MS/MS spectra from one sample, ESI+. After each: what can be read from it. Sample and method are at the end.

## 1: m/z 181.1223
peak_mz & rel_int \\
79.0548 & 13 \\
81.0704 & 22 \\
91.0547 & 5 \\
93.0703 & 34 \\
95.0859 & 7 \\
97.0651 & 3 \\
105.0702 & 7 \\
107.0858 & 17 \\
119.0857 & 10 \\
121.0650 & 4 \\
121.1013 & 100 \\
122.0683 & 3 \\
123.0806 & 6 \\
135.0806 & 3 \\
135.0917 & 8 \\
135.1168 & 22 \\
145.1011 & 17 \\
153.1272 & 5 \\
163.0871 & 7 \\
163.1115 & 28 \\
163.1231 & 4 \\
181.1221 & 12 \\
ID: Ion formula C11H17O2+; adduct and structure open. Confidence 1.00. tR 516 s.
Peak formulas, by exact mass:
- 79.0548 C6H7+ loss of C5H10O2
- 81.0704 C6H9+ loss of C5H8O2
- 91.0547 C7H7+ loss of C4H10O2
- 93.0703 C7H9+ loss of C4H8O2
- 95.0859 C7H11+ loss of C4H6O2
- 105.0702 C8H9+ loss of C3H8O2
- 107.0858 C8H11+ loss of C3H6O2
- 119.0857 C9H11+ loss of C2H6O2
- 121.1013 C9H13+ loss of C2H4O2
- 123.0806 C8H11O+ loss of C3H6O
- 135.1168 C10H15+ loss of CH2O2
- 145.1011 C11H13+ loss of 2 H2O
- 153.1272 C10H17O+ loss of CO
- 163.1115 C11H15O+ loss of H2O
- 181.1221 C11H17O2+ (precursor)

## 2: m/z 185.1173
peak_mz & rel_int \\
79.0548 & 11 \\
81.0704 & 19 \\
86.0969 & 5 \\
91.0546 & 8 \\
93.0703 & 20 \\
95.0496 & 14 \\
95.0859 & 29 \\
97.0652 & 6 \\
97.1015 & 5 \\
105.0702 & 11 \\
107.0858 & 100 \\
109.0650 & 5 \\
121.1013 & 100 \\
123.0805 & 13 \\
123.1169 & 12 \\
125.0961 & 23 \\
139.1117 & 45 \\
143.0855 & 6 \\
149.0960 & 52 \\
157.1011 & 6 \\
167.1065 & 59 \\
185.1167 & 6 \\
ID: Ion formula C10H17O3+; adduct and structure open. Confidence 1.00. tR 516 s.
Peak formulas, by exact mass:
- 79.0548 C6H7+ loss of C4H10O3
- 81.0704 C6H9+ loss of C4H8O3
- 91.0546 C7H7+ loss of C3H10O3
- 93.0703 C7H9+ loss of C3H8O3
- 95.0496 C6H7O+ loss of C4H10O2
- 95.0859 C7H11+ loss of C3H6O3
- 97.0652 C6H9O+ loss of C4H8O2
- 97.1015 C7H13+ loss of C3H4O3
- 105.0702 C8H9+ loss of C2H8O3
- 107.0858 C8H11+ loss of C2H6O3
- 109.0650 C7H9O+ loss of C3H8O2
- 121.1013 C9H13+ loss of CH2O2 + H2O
- 123.0805 C8H11O+ loss of C2H6O2
- 123.1169 C9H15+ loss of CH2O3
- 125.0961 C8H13O+ loss of C2H4O2
- 139.1117 C9H15O+ loss of CH2O2
- 149.0960 C10H13O+ loss of 2 H2O
- 167.1065 C10H15O2+ loss of H2O
- 185.1167 C10H17O3+ (precursor)

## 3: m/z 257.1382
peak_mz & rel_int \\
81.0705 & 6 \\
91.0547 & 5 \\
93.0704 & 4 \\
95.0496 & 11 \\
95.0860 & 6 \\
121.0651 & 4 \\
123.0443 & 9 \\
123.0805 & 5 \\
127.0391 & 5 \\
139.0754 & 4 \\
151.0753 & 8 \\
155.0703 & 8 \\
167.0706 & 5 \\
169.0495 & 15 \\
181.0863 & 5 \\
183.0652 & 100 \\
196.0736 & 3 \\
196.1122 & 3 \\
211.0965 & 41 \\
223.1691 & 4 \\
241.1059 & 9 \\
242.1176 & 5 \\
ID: Ion C13H21O5+, likely [M+H]+ of C13H20O5; structure open. Confidence 0.91. tR 518 s.
Peak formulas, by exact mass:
- 81.0705 C6H9+ loss of C7H12O5
- 91.0547 C7H7+ loss of C6H14O5
- 95.0496 C6H7O+ loss of C7H14O4
- 95.0860 C7H11+ loss of C6H10O5
- 123.0443 C7H7O2+ loss of C6H14O3
- 123.0805 C8H11O+ loss of C5H10O4
- 127.0391 C6H7O3+ loss of C7H14O2
- 151.0753 C9H11O2+ loss of C4H10O3
- 155.0703 C8H11O3+ loss of C5H10O2
- 167.0706 C9H11O3+ loss of C4H10O2
- 169.0495 C8H9O4+ loss of C5H12O
- 181.0863 C10H13O3+ loss of C3H8O2
- 183.0652 C9H11O4+ loss of C4H10O
- 211.0965 C11H15O4+ loss of C2H6O
Possible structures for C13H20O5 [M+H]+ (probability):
- 4-(diethoxymethyl)-2,6-dimethoxyphenol, CCOC(OCC)c1cc(OC)c(O)c(OC)c1 (0.19)
- 4-(diethoxymethyl)-3,5-dimethoxyphenol, CCOC(OCC)c1c(OC)cc(O)cc1OC (0.04)
- not listed (0.77)

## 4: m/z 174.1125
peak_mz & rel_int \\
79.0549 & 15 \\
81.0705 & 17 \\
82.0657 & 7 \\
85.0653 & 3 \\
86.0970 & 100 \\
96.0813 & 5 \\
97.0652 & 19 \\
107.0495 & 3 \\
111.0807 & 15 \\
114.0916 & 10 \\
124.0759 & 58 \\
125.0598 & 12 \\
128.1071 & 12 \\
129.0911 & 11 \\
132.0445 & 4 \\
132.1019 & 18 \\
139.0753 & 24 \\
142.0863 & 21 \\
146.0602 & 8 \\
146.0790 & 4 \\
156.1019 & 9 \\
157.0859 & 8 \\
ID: Ion C8H16NO3+, likely [M+H]+ of C8H15NO3; structure open. Confidence 0.95. tR 527 s.
Peak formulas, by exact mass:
- 79.0549 C6H7+ loss of C2H9NO3
- 81.0705 C6H9+ loss of C2H7NO3
- 82.0657 C5H8N+ loss of C3H8O3
- 86.0970 C5H12N+ loss of C3H4O3
- 96.0813 C6H10N+ loss of C2H6O3
- 97.0652 C6H9O+ loss of C2H7NO2
- 111.0807 C7H11O+ loss of CH5NO2
- 114.0916 C6H12NO+ loss of C2H4O2
- 124.0759 C7H10NO+ loss of CH6O2
- 125.0598 C7H9O2+ loss of CH7NO
- 128.1071 C7H14NO+ loss of CH2O2
- 129.0911 C7H13O2+ loss of CH3NO
- 132.1019 C6H14NO2+ loss of C2H2O
- 139.0753 C8H11O2+ loss of H2O + NH3
- 142.0863 C7H12NO2+ loss of CH4O
- 156.1019 C8H14NO2+ loss of H2O
- 157.0859 C8H13O3+ loss of NH3
Possible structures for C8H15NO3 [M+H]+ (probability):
- N-acetyl-l-leucine, CC(=O)NC(CC(C)C)C(=O)O (0.12)
- not listed (0.88)

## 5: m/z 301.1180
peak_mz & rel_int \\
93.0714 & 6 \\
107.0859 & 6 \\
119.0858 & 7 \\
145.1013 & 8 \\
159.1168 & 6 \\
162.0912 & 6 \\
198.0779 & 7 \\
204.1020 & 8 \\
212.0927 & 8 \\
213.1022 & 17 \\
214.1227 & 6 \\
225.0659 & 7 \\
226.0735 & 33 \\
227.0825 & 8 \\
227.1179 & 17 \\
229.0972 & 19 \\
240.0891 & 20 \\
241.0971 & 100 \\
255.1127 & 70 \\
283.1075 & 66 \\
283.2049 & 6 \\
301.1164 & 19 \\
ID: Ion C16H17N2O4+, likely [M+H]+ of C16H16N2O4; structure open. Confidence 0.87. tR 527 s.
Peak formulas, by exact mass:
- 107.0859 C8H11+ loss of C8H6N2O4
- 119.0858 C9H11+ loss of C7H6N2O4
- 145.1013 C11H13+ loss of C5H4N2O4
- 159.1168 C12H15+ loss of C4H2N2O4
- 162.0912 C10H12NO+ loss of C6H5NO3
- 204.1020 C12H14NO2+ loss of C4H3NO2
- 212.0927 C10H14NO4+ loss of C6H3N
- 213.1022 C13H13N2O+ loss of C3H4O3
- 214.1227 C14H16NO+ loss of C2HNO3
- 225.0659 C13H9N2O2+ loss of C3H8O2
- 226.0735 C13H10N2O2+•
- 227.0825 C13H11N2O2+ loss of C3H6O2
- 227.1179 C14H15N2O+ loss of C2H2O3
- 229.0972 C13H13N2O2+ loss of C3H4O2
- 240.0891 C14H12N2O2+•
- 241.0971 C14H13N2O2+ loss of C2H4O2
- 255.1127 C15H15N2O2+ loss of CH2O2
- 283.1075 C16H15N2O3+ loss of H2O
- 301.1164 C16H17N2O4+ (precursor)
Possible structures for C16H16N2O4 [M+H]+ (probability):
- C=CC1=C(C)C(=CC2=NC(=O)C(CCC(=O)O)=C2C)NC1=O (0.15)
- not listed (0.85)

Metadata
Organism or sample type: Streptomyces sp. 11-1-2
Acquired on: Q Exactive
Preparation in this study: Agar plate cultures extracted with ethyl acetate, dried, redissolved in methanol; Vanquish UHPLC, C18 column, water/acetonitrile with formic acid gradient, Q Exactive Orbitrap, mixed polarity mode.
Sample: strain: 11-1-2; medium: yeast extract-malt extract-starch agar; genotype: wild type; material: agar culture ethyl acetate extract; time: 14 days
Study: Metabolomics of plant pathogen Streptomyces sp. 11-1-2
Tags: Streptomyces, Phytotoxin, Plant pathogen, metabolomics
